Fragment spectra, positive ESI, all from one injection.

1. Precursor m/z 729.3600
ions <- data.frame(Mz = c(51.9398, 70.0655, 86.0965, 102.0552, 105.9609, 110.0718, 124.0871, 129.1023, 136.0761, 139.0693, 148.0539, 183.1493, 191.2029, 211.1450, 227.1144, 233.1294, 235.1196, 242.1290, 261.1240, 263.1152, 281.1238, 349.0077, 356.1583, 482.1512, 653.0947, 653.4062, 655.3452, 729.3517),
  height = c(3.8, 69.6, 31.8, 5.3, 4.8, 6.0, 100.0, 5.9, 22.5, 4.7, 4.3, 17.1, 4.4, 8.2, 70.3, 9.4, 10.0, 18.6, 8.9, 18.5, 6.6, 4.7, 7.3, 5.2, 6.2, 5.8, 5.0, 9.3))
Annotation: Likely formula C34H48N8O10 ([M+H]+, ion C34H49N8O10+). It comes off at 33 s.
Peaks:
m/z 729.3517 precursor
m/z 655.3452 C33H47N6O8+ loss of CH2N2O2
m/z 263.1152 C12H15N4O3+
m/z 261.1240 C14H17N2O3+
m/z 242.1290 C14H16N3O+
m/z 235.1196 C11H15N4O2+
m/z 233.1294 C13H17N2O2+
m/z 227.1144 C9H15N4O3+
m/z 211.1450 C11H19N2O2+
m/z 183.1493 C10H19N2O+
m/z 136.0761 C8H10NO+
m/z 124.0871 C6H10N3+
m/z 110.0718 C5H8N3+
m/z 102.0552 C4H8NO2+
m/z 86.0965 C5H12N+
m/z 70.0655 C4H8N+

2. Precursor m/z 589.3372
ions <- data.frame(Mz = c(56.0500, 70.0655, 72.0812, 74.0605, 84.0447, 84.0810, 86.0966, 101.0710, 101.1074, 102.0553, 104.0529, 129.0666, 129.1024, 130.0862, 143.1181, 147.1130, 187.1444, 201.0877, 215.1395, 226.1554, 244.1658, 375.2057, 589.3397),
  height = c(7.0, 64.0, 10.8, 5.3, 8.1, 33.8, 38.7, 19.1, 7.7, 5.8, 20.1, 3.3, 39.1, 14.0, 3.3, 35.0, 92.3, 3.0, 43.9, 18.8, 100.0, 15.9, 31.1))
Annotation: Likely formula C26H48N6O7S ([M+H]+, ion C26H49N6O7S+). It comes off at 34 s.
Peaks:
m/z 589.3397 precursor
m/z 375.2057 C16H31N4O4S+
m/z 244.1658 C11H22N3O3+
m/z 226.1554 C11H20N3O2+
m/z 215.1395 C10H19N2O3+
m/z 187.1444 C9H19N2O2+
m/z 147.1130 C6H15N2O2+
m/z 130.0862 C6H12NO2+
m/z 104.0529 C4H10NS+
m/z 102.0553 C4H8NO2+
m/z 101.1074 C5H13N2+
m/z 101.0710 C4H9N2O+
m/z 86.0966 C5H12N+
m/z 84.0810 C5H10N+
m/z 84.0447 C4H6NO+
m/z 74.0605 C3H8NO+
m/z 72.0812 C4H10N+
m/z 70.0655 C4H8N+
m/z 56.0500 C3H6N+

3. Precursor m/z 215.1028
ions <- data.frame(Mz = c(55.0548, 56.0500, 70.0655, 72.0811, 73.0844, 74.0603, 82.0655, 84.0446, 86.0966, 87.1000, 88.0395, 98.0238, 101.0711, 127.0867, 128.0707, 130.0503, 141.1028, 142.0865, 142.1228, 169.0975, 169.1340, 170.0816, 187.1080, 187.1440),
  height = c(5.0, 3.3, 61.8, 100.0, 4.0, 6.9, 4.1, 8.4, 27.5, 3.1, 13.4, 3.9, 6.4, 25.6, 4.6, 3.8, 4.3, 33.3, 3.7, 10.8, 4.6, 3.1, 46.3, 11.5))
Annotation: Composition C9H15N2O4+; not identified further. Class: Carboxylic acids and derivatives. It comes off at 35 s.
Peaks:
m/z 187.1080 C8H15N2O3+ loss of CO
m/z 169.0975 C8H13N2O2+ loss of CH2O2
m/z 142.0865 C7H12NO2+ loss of C2H3NO2
m/z 141.1028 C7H13N2O+ loss of C2H2O3
m/z 128.0707 C6H10NO2+ loss of C3H5NO2
m/z 127.0867 C6H11N2O+ loss of C3H4O3
m/z 101.0711 C4H9N2O+
m/z 88.0395 C3H6NO2+
m/z 86.0966 C5H12N+
m/z 84.0446 C4H6NO+
m/z 82.0655 C5H8N+
m/z 74.0603 C3H8NO+
m/z 72.0811 C4H10N+
m/z 70.0655 C4H8N+
m/z 55.0548 C4H7+

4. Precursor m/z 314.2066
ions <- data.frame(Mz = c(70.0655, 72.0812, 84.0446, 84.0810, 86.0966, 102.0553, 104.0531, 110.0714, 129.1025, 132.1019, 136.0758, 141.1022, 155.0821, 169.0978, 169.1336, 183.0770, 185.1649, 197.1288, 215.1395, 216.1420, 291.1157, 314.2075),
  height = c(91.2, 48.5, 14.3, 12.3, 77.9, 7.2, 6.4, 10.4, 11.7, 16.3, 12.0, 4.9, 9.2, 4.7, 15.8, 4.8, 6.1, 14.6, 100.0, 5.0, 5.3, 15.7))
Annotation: Likely formula C15H27N3O4 ([M+H]+, ion C15H28N3O4+). It comes off at 38 s.
Peaks:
m/z 314.2075 precursor
m/z 215.1395 C10H19N2O3+ loss of C5H9NO
m/z 197.1288 C10H17N2O2+
m/z 185.1649 C10H21N2O+
m/z 183.0770 C8H11N2O3+
m/z 169.1336 C9H17N2O+
m/z 169.0978 C8H13N2O2+
m/z 155.0821 C7H11N2O2+
m/z 141.1022 C7H13N2O+
m/z 136.0758 C8H10NO+
m/z 132.1019 C6H14NO2+
m/z 110.0714 C5H8N3+
m/z 102.0553 C4H8NO2+
m/z 86.0966 C5H12N+
m/z 84.0810 C5H10N+
m/z 84.0446 C4H6NO+
m/z 72.0812 C4H10N+
m/z 70.0655 C4H8N+

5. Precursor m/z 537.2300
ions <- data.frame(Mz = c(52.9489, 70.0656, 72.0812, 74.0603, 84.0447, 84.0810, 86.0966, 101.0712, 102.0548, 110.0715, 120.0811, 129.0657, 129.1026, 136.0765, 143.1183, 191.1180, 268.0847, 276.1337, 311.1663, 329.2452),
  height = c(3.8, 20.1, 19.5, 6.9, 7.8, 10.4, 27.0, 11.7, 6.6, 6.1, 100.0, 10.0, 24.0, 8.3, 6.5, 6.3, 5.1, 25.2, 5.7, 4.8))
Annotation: Likely formula C23H32N6O9 ([M+H]+, ion C23H33N6O9+). It comes off at 43 s.
Peaks:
m/z 191.1180 C11H15N2O+
m/z 143.1183 C7H15N2O+
m/z 136.0765 C8H10NO+
m/z 129.0657 C5H9N2O2+
m/z 120.0811 C8H10N+
m/z 110.0715 C5H8N3+
m/z 102.0548 C4H8NO2+
m/z 101.0712 C4H9N2O+
m/z 86.0966 C5H12N+
m/z 84.0810 C5H10N+
m/z 84.0447 C4H6NO+
m/z 74.0603 C3H8NO+
m/z 72.0812 C4H10N+
m/z 70.0656 C4H8N+

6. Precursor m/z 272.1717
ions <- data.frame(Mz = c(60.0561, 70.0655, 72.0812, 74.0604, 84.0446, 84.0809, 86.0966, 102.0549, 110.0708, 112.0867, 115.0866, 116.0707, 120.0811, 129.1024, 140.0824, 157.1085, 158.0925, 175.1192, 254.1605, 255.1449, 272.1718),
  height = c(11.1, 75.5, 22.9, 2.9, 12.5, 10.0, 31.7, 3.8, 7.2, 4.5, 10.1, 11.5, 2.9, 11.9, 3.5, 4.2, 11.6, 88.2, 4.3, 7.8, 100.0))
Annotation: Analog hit: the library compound | CCC(C)C(N)C(=O)N1CCCC1C(=O)NC(CCCN=C(N)N)C(=O)O | [M+H]+ | delta -113.0841 | -C6H11NO. That gives C11H21N5O3 ([M+H]+). Most simply a leucine or isoleucine residue removed, position undetermined. The scaffold is a hypothesis. It comes off at 52 s.
Peaks:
m/z 272.1718 precursor
m/z 255.1449 C11H19N4O3+ loss of NH3
m/z 254.1605 C11H20N5O2+ loss of H2O
m/z 175.1192 C6H15N4O2+ loss of C5H7NO
m/z 158.0925 C6H12N3O2+
m/z 157.1085 C6H13N4O+
m/z 140.0824 C6H10N3O+
m/z 116.0707 C5H10NO2+
m/z 115.0866 C5H11N2O+
m/z 112.0867 C5H10N3+
m/z 110.0708 C5H8N3+
m/z 102.0549 C4H8NO2+
m/z 86.0966 C5H12N+
m/z 84.0809 C5H10N+
m/z 84.0446 C4H6NO+
m/z 74.0604 C3H8NO+
m/z 72.0812 C4H10N+
m/z 70.0655 C4H8N+

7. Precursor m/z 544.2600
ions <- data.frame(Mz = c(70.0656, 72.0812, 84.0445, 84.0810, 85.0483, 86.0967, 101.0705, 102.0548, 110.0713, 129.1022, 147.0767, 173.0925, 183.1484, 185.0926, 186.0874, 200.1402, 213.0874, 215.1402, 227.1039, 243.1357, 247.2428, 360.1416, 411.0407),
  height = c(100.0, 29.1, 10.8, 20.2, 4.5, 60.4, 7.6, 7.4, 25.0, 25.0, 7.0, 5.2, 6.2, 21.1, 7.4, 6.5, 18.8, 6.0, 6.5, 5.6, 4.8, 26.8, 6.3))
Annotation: Likely formula C23H37N5O10 ([M+H]+, ion C23H38N5O10+). Class: Polypeptides. It comes off at 57 s.
Peaks:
m/z 360.1416 C14H22N3O8+
m/z 247.2428 C18H31+
m/z 227.1039 C10H15N2O4+
m/z 215.1402 C10H19N2O3+
m/z 213.0874 C9H13N2O4+
m/z 200.1402 C9H18N3O2+
m/z 186.0874 C7H12N3O3+
m/z 185.0926 C8H13N2O3+
m/z 173.0925 C7H13N2O3+
m/z 147.0767 C5H11N2O3+
m/z 110.0713 C5H8N3+
m/z 102.0548 C4H8NO2+
m/z 101.0705 C4H9N2O+
m/z 86.0967 C5H12N+
m/z 84.0810 C5H10N+
m/z 84.0445 C4H6NO+
m/z 72.0812 C4H10N+
m/z 70.0656 C4H8N+

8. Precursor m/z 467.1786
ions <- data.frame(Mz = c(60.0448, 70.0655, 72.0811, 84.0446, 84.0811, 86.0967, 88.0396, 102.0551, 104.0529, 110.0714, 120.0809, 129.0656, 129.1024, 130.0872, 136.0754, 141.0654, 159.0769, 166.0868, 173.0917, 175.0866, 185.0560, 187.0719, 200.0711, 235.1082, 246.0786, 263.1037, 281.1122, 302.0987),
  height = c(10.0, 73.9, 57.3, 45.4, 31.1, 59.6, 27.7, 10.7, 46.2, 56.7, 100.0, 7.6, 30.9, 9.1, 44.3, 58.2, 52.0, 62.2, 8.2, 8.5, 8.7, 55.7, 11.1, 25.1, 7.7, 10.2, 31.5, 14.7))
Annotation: Likely formula C20H26N4O9 ([M+H]+, ion C20H27N4O9+). It comes off at 58 s.
Possible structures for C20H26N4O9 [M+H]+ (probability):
CC(N)C(=O)NC(CC(=O)O)C(=O)NC(CC(=O)O)C(=O)NC(Cc1ccccc1)C(=O)O (in silico), p=0.17
something else, p=0.83
Peaks:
m/z 302.0987 C11H16N3O7+
m/z 263.1037 C13H15N2O4+
m/z 235.1082 C12H15N2O3+
m/z 200.0711 C12H10NO2+
m/z 187.0719 C7H11N2O4+
m/z 185.0560 C7H9N2O4+
m/z 175.0866 C10H11N2O+
m/z 173.0917 C7H13N2O3+
m/z 166.0868 C9H12NO2+
m/z 159.0769 C6H11N2O3+
m/z 141.0654 C6H9N2O2+
m/z 136.0754 C8H10NO+
m/z 130.0872 C6H12NO2+
m/z 129.0656 C5H9N2O2+
m/z 120.0809 C8H10N+
m/z 110.0714 C5H8N3+
m/z 102.0551 C4H8NO2+
m/z 88.0396 C3H6NO2+
m/z 86.0967 C5H12N+
m/z 84.0811 C5H10N+
m/z 84.0446 C4H6NO+
m/z 72.0811 C4H10N+
m/z 70.0655 C4H8N+
m/z 60.0448 C2H6NO+

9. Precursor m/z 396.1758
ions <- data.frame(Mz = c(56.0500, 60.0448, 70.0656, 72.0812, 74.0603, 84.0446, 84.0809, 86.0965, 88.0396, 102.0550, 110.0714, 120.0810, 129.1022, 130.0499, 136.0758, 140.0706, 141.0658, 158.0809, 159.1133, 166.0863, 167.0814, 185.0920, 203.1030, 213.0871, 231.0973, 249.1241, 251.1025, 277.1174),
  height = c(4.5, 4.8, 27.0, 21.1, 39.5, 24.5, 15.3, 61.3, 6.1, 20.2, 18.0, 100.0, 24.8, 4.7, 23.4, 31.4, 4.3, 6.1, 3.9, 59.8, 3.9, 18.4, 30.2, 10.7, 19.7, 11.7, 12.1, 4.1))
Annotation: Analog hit: Glu-Val-Phe | CC(C)C(NC(=O)C(N)CCC(=O)O)C(=O)NC(Cc1ccccc1)C(=O)O | [M+H]+ | delta +1.9793 | +O -CH2. That gives C18H25N3O7 ([M+H]+). The link is tentative. It comes off at 66 s.
Peaks:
m/z 231.0973 C9H15N2O5+
m/z 213.0871 C9H13N2O4+
m/z 203.1030 C8H15N2O4+
m/z 185.0920 C8H13N2O3+
m/z 166.0863 C9H12NO2+
m/z 158.0809 C7H12NO3+
m/z 140.0706 C7H10NO2+
m/z 136.0758 C8H10NO+
m/z 130.0499 C5H8NO3+
m/z 120.0810 C8H10N+
m/z 110.0714 C5H8N3+
m/z 102.0550 C4H8NO2+
m/z 86.0965 C5H12N+
m/z 84.0809 C5H10N+
m/z 84.0446 C4H6NO+
m/z 74.0603 C3H8NO+
m/z 72.0812 C4H10N+
m/z 70.0656 C4H8N+
m/z 60.0448 C2H6NO+
m/z 56.0500 C3H6N+

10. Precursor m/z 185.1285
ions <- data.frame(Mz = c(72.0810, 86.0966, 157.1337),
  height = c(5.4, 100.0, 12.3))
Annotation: Composition C9H17N2O2+; not identified further. It comes off at 87 s.
Peaks:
m/z 157.1337 C8H17N2O+ loss of CO
m/z 86.0966 C5H12N+ loss of C4H5NO2
m/z 72.0810 C4H10N+

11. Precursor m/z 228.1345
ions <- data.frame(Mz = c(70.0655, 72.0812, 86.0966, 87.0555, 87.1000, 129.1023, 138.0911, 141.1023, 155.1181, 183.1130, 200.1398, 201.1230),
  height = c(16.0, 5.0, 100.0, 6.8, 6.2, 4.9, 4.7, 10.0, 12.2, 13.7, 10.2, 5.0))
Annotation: Composition C10H18N3O3+; not identified further. Another ion of the same compound would help confirm this. It comes off at 99 s.
Peaks:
m/z 201.1230 C9H17N2O3+ loss of HCN
m/z 200.1398 C9H18N3O2+ loss of CO
m/z 183.1130 C9H15N2O2+ loss of CH3NO
m/z 155.1181 C8H15N2O+ loss of C2H3NO2
m/z 141.1023 C7H13N2O+ loss of C3H5NO2
m/z 138.0911 C8H12NO+ loss of C2H6N2O2
m/z 87.0555 C3H7N2O+
m/z 86.0966 C5H12N+
m/z 72.0812 C4H10N+
m/z 70.0655 C4H8N+

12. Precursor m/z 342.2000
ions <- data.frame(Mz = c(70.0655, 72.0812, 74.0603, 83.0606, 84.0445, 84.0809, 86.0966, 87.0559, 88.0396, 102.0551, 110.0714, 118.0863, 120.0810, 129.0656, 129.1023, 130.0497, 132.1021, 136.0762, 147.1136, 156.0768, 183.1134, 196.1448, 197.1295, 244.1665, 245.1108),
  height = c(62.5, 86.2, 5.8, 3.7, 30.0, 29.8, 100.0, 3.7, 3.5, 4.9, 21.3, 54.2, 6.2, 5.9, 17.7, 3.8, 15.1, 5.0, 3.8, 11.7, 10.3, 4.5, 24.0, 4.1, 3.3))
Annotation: Composition C14H29N3NaO5+; not identified further. Another ion of the same compound would help confirm this. It comes off at 111 s.
Peaks:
m/z 244.1665 C11H22N3O3+ loss of C3H7NaO2
m/z 196.1448 C10H18N3O+
m/z 183.1134 C9H15N2O2+
m/z 156.0768 C6H10N3O2+
m/z 136.0762 C8H10NO+
m/z 132.1021 C6H14NO2+
m/z 129.0656 C5H9N2O2+
m/z 120.0810 C8H10N+
m/z 118.0863 C5H12NO2+
m/z 110.0714 C5H8N3+
m/z 102.0551 C4H8NO2+
m/z 86.0966 C5H12N+
m/z 84.0809 C5H10N+
m/z 84.0445 C4H6NO+
m/z 74.0603 C3H8NO+
m/z 72.0812 C4H10N+
m/z 70.0655 C4H8N+

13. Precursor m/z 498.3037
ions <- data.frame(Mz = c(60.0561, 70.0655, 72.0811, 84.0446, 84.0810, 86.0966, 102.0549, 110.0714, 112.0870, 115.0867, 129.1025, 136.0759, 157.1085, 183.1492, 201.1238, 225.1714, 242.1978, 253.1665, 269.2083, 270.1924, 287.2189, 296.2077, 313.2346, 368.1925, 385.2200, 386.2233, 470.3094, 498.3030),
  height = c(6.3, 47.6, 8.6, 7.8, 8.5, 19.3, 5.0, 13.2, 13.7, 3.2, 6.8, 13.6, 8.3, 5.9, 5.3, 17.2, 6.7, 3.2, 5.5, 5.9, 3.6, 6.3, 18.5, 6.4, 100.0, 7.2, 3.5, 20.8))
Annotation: The ion is best explained as C28H38F2N5O+. It comes off at 139 s.
Peaks:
m/z 498.3030 precursor
m/z 385.2200 C22H27F2N4+
m/z 368.1925 C22H24F2N3+
m/z 313.2346 C19H31F2O+
m/z 269.2083 C17H27F2+
m/z 242.1978 C11H24N5O+
m/z 225.1714 C11H21N4O+
m/z 183.1492 C10H19N2O+
m/z 157.1085 C6H13N4O+
m/z 136.0759 C8H10NO+
m/z 112.0870 C5H10N3+
m/z 110.0714 C5H8N3+
m/z 86.0966 C5H12N+
m/z 84.0810 C5H10N+
m/z 84.0446 C4H6NO+
m/z 72.0811 C4H10N+
m/z 70.0655 C4H8N+

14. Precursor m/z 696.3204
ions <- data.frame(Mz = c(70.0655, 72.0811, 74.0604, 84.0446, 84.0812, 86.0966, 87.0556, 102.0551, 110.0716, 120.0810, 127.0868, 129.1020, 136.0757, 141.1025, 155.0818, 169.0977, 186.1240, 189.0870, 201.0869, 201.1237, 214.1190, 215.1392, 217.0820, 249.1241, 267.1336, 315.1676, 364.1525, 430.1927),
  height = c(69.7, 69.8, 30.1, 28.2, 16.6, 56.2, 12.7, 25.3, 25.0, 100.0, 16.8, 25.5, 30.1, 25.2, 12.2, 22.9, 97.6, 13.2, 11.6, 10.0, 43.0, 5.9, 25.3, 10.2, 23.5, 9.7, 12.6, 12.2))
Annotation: Likely formula C30H45N7O12 ([M+H]+, ion C30H46N7O12+). Class: Carboxylic acids and derivatives. It comes off at 152 s.
Possible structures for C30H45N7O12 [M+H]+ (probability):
CC(C)C(NC(=O)C(N)CC(N)=O)C(=O)NC(C(=O)NC(CC(=O)O)C(=O)NC(Cc1ccccc1)C(=O)NC(C(=O)O)C(C)O)C(C)O (in silico), p=0.19
something else, p=0.81
Peaks:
m/z 315.1676 C13H23N4O5+
m/z 267.1336 C13H19N2O4+
m/z 249.1241 C13H17N2O3+
m/z 217.0820 C8H13N2O5+
m/z 215.1392 C10H19N2O3+
m/z 214.1190 C9H16N3O3+
m/z 201.1237 C9H17N2O3+
m/z 201.0869 C8H13N2O4+
m/z 189.0870 C7H13N2O4+
m/z 186.1240 C8H16N3O2+
m/z 169.0977 C8H13N2O2+
m/z 155.0818 C7H11N2O2+
m/z 141.1025 C7H13N2O+
m/z 136.0757 C8H10NO+
m/z 127.0868 C6H11N2O+
m/z 120.0810 C8H10N+
m/z 110.0716 C5H8N3+
m/z 102.0551 C4H8NO2+
m/z 87.0556 C3H7N2O+
m/z 86.0966 C5H12N+
m/z 84.0812 C5H10N+
m/z 84.0446 C4H6NO+
m/z 74.0604 C3H8NO+
m/z 72.0811 C4H10N+
m/z 70.0655 C4H8N+

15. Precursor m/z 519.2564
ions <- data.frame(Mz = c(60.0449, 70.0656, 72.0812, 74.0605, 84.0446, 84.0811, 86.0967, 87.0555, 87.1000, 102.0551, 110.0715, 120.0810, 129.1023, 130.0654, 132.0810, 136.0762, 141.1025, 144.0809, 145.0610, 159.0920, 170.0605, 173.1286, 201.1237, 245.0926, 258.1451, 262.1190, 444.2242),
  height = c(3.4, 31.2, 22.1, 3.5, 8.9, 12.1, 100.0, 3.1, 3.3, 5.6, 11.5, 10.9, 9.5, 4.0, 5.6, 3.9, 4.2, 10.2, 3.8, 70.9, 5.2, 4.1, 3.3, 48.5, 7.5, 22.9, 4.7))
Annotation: Likely formula C24H34N6O7 ([M+H]+, ion C24H35N6O7+). It comes off at 176 s.
Possible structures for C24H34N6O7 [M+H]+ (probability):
CC(C)CC(NC(=O)C(CO)NC(=O)CN)C(=O)NC(Cc1c[nH]c2ccccc12)C(=O)NCC(=O)O (in silico), p=0.17
something else, p=0.83
Peaks:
m/z 444.2242 C22H30N5O5+ loss of C2H5NO2
m/z 262.1190 C13H16N3O3+
m/z 258.1451 C11H20N3O4+
m/z 245.0926 C13H13N2O3+
m/z 173.1286 C8H17N2O2+
m/z 170.0605 C11H8NO+
m/z 159.0920 C10H11N2+
m/z 144.0809 C10H10N+
m/z 141.1025 C7H13N2O+
m/z 132.0810 C9H10N+
m/z 120.0810 C8H10N+
m/z 110.0715 C5H8N3+
m/z 102.0551 C4H8NO2+
m/z 86.0967 C5H12N+
m/z 84.0811 C5H10N+
m/z 84.0446 C4H6NO+
m/z 72.0812 C4H10N+
m/z 70.0656 C4H8N+

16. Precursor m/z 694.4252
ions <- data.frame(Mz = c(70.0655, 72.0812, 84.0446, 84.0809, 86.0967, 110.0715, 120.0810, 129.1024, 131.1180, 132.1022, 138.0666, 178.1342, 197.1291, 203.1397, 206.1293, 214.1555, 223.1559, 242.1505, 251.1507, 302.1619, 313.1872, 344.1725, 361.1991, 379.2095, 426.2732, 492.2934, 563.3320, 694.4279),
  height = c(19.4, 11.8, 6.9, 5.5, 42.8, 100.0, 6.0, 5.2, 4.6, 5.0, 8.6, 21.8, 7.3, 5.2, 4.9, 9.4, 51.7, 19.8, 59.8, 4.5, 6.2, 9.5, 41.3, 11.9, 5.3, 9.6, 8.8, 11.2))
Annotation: Likely formula C32H55N9O8 ([M+H]+, ion C32H56N9O8+). It comes off at 188 s.
Peaks:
m/z 694.4279 precursor
m/z 492.2934 C23H38N7O5+
m/z 302.1619 C15H20N5O2+
m/z 251.1507 C12H19N4O2+
m/z 242.1505 C11H20N3O3+
m/z 223.1559 C11H19N4O+
m/z 214.1555 C10H20N3O2+
m/z 206.1293 C11H16N3O+
m/z 203.1397 C9H19N2O3+
m/z 197.1291 C10H17N2O2+
m/z 178.1342 C10H16N3+
m/z 138.0666 C6H8N3O+
m/z 132.1022 C6H14NO2+
m/z 131.1180 C6H15N2O+
m/z 120.0810 C8H10N+
m/z 110.0715 C5H8N3+
m/z 86.0967 C5H12N+
m/z 84.0809 C5H10N+
m/z 84.0446 C4H6NO+
m/z 72.0812 C4H10N+
m/z 70.0655 C4H8N+

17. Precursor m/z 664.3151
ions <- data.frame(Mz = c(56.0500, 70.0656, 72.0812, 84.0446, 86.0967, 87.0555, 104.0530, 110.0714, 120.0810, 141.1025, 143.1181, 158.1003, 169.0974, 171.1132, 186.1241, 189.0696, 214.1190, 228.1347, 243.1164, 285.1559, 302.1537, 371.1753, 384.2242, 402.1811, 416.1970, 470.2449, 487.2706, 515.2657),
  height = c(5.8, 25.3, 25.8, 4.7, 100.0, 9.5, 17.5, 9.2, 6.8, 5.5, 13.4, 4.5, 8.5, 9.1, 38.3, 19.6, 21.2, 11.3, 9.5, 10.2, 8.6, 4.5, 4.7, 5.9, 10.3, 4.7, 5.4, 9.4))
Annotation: Likely formula C27H49N7O8S2 ([M+H]+, ion C27H50N7O8S2+). It comes off at 188 s.
Possible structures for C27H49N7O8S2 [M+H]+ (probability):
CCC(C)C(NC(=O)CNC(=O)C(N)CCSC)C(=O)NC(CC(N)=O)C(=O)NC(C(=O)NC(CCSC)C(=O)O)C(C)C (in silico), p=0.12
something else, p=0.88
Peaks:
m/z 515.2657 C22H39N6O6S+
m/z 487.2706 C21H39N6O5S+
m/z 470.2449 C21H36N5O5S+
m/z 416.1970 C17H30N5O5S+
m/z 402.1811 C16H28N5O5S+
m/z 228.1347 C10H18N3O3+
m/z 214.1190 C9H16N3O3+
m/z 186.1241 C8H16N3O2+
m/z 171.1132 C8H15N2O2+
m/z 169.0974 C8H13N2O2+
m/z 158.1003 C8H16NS+
m/z 143.1181 C7H15N2O+
m/z 141.1025 C7H13N2O+
m/z 120.0810 C8H10N+
m/z 110.0714 C5H8N3+
m/z 104.0530 C4H10NS+
m/z 87.0555 C3H7N2O+
m/z 86.0967 C5H12N+
m/z 84.0446 C4H6NO+
m/z 72.0812 C4H10N+
m/z 70.0656 C4H8N+
m/z 56.0500 C3H6N+

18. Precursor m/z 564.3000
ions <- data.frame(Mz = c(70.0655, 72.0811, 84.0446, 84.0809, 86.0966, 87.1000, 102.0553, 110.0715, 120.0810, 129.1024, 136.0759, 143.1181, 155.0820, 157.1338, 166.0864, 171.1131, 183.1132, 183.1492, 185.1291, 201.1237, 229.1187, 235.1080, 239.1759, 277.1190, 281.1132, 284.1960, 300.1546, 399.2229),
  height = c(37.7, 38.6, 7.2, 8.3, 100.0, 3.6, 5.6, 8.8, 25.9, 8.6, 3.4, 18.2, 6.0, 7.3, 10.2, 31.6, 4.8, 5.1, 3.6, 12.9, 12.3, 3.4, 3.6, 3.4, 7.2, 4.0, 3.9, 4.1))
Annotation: Likely formula C27H41N5O8 ([M+H]+, ion C27H42N5O8+). It comes off at 196 s.
Peaks:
m/z 399.2229 C18H31N4O6+
m/z 284.1960 C14H26N3O3+
m/z 281.1132 C13H17N2O5+
m/z 229.1187 C10H17N2O4+
m/z 201.1237 C9H17N2O3+
m/z 183.1492 C10H19N2O+
m/z 183.1132 C9H15N2O2+
m/z 171.1131 C8H15N2O2+
m/z 166.0864 C9H12NO2+
m/z 157.1338 C8H17N2O+
m/z 155.0820 C7H11N2O2+
m/z 143.1181 C7H15N2O+
m/z 120.0810 C8H10N+
m/z 110.0715 C5H8N3+
m/z 102.0553 C4H8NO2+
m/z 86.0966 C5H12N+
m/z 84.0809 C5H10N+
m/z 84.0446 C4H6NO+
m/z 72.0811 C4H10N+
m/z 70.0655 C4H8N+

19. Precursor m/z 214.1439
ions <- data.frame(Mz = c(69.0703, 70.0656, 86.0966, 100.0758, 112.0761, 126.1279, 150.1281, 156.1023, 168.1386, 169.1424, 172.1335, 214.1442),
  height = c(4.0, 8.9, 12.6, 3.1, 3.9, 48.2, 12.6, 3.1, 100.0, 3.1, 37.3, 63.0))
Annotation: Likely formula C11H19NO3 ([M+H]+, ion C11H20NO3+). It comes off at 231 s.
Possible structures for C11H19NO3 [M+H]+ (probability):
4-methyl-2-[[(Z)-4-oxopent-2-en-2-yl]amino]pentanoic acid, CC(=O)C=C(C)NC(CC(C)C)C(=O)O, p=0.30
CCC(C)C(NC(C)=CC(C)=O)C(=O)O (in silico), p=0.03
something else, p=0.67
Peaks:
m/z 214.1442 precursor
m/z 172.1335 C9H18NO2+ loss of C2H2O
m/z 168.1386 C10H18NO+ loss of CH2O2
m/z 150.1281 C10H16N+ loss of CH2O2 + H2O
m/z 126.1279 C8H16N+ loss of C3H4O3
m/z 86.0966 C5H12N+
m/z 70.0656 C4H8N+

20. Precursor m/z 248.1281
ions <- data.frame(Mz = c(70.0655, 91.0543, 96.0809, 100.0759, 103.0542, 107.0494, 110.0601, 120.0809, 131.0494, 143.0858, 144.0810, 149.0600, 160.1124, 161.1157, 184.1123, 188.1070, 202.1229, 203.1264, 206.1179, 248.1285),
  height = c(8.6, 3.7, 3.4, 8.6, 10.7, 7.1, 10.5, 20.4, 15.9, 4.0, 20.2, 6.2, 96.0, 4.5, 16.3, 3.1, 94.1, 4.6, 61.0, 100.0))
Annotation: Likely formula C14H17NO3 ([M+H]+, ion C14H18NO3+). Class: Carboxylic acids and derivatives. It comes off at 237 s.
Possible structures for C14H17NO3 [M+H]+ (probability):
2-(4-oxopent-2-en-2-ylamino)-3-phenylpropanoic acid, CC(=O)C=C(C)NC(Cc1ccccc1)C(=O)O, p=0.44
something else, p=0.56
Peaks:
m/z 248.1285 precursor
m/z 206.1179 C12H16NO2+ loss of C2H2O
m/z 202.1229 C13H16NO+ loss of CH2O2
m/z 184.1123 C13H14N+ loss of CH2O2 + H2O
m/z 160.1124 C11H14N+ loss of C3H4O3
m/z 149.0600 C9H9O2+ loss of C5H9NO
m/z 144.0810 C10H10N+
m/z 143.0858 C11H11+
m/z 131.0494 C9H7O+
m/z 120.0809 C8H10N+
m/z 110.0601 C6H8NO+
m/z 107.0494 C7H7O+
m/z 103.0542 C8H7+
m/z 100.0759 C5H10NO+
m/z 70.0655 C4H8N+

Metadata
Source: Mus musculus
Acquired on: Q Exactive
Extract: methanol-water (1:1)
Method: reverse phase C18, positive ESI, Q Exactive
Study: ABX 3D Mouse Plates 1-16
